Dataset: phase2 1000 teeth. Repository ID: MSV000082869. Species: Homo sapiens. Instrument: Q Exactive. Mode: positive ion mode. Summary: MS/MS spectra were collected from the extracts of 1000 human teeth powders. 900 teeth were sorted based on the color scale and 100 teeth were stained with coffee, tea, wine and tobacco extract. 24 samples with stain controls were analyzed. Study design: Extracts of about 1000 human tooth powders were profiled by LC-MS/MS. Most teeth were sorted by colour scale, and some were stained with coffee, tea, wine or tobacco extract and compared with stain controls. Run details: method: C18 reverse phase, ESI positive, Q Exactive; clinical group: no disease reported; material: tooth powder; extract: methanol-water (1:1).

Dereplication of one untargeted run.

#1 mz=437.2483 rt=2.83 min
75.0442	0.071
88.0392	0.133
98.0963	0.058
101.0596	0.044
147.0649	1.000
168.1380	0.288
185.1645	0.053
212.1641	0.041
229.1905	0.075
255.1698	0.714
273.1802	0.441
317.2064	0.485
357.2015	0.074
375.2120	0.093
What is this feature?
C19H37N2O9+; most likely C19H36N2O9 as [M+H]+. No structure assigned. Class: Carboxylic acids and derivatives. (p = 0.94).
Peaks: 375.2120: C17H31N2O7+ (loss of C2H6O2); 357.2015: C17H29N2O6+ (loss of C2H8O3); 317.2064: C15H29N2O5+ (loss of C4H8O4); 273.1802: C13H25N2O4+ (loss of C6H12O5); 255.1698: C13H23N2O3+ (loss of C6H14O6); 229.1905: C12H25N2O2+; 212.1641: C12H22NO2+; 185.1645: C10H21N2O+; 168.1380: C10H18NO+; 147.0649: C6H11O4+; 101.0596: C5H9O2+; 98.0963: C6H12N+; 88.0392: C3H6NO2+; 75.0442: C3H7O2+

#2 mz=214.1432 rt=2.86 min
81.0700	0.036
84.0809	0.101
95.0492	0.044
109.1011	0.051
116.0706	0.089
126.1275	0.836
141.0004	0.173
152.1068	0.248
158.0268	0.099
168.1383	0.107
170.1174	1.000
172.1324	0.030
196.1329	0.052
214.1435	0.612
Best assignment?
The ion is C11H20NO3+. (p = 1.00).
Peaks: 214.1435: C11H20NO3+ precursor; 196.1329: C11H18NO2+ (loss of H2O); 170.1174: C9H16NO2+ (loss of C2H4O); 168.1383: C10H18NO+ (loss of CH2O2); 152.1068: C9H14NO+ (loss of C2H6O2); 126.1275: C8H16N+ (loss of C3H4O3); 116.0706: C5H10NO2+ (loss of C6H10O); 109.1011: C8H13+ (loss of C3H7NO3); 95.0492: C6H7O+ (loss of C5H13NO2); 84.0809: C5H10N+ (loss of C6H10O3)

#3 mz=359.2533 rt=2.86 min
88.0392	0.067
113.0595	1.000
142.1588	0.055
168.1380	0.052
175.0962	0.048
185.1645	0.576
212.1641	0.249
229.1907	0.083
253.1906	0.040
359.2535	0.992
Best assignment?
C18H35N2O5+; most likely C18H34N2O5 as [M+H]+. No structure assigned. (p = 0.91).
Peaks: 359.2535: C18H35N2O5+ precursor; 253.1906: C14H25N2O2+ (loss of C4H10O3); 229.1907: C12H25N2O2+ (loss of C6H10O3); 212.1641: C12H22NO2+ (loss of C6H13NO3); 185.1645: C10H21N2O+ (loss of C8H14O4); 175.0962: C8H15O4+ (loss of C10H20N2O); 168.1380: C10H18NO+ (loss of C8H17NO4); 142.1588: C9H20N+; 113.0595: C6H9O2+; 88.0392: C3H6NO2+

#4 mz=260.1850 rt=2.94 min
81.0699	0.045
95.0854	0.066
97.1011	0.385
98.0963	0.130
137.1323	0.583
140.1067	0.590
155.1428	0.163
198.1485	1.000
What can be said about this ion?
The ion is C13H26NO4+. (p = 0.99).
Peaks: 198.1485: C11H20NO2+ (loss of C2H6O2); 155.1428: C10H19O+ (loss of C3H7NO3); 140.1067: C8H14NO+ (loss of C5H12O3); 137.1323: C10H17+ (loss of C3H9NO4); 98.0963: C6H12N+ (loss of C7H14O4); 97.1011: C7H13+ (loss of C6H13NO4); 95.0854: C7H11+ (loss of C6H15NO4); 81.0699: C6H9+ (loss of C7H17NO4)

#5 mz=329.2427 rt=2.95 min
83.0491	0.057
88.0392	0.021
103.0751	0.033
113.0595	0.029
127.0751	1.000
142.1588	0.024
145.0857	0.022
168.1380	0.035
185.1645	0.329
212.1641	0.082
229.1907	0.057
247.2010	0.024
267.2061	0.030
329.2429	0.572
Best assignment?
Best ion formula, uncertain: C17H33N2O4+. (p = 0.85).
Peaks: 329.2429: C17H33N2O4+ precursor; 229.1907: C12H25N2O2+ (loss of C5H8O2); 212.1641: C12H22NO2+ (loss of C5H11NO2); 185.1645: C10H21N2O+ (loss of C7H12O3); 127.0751: C7H11O2+; 83.0491: C5H7O+
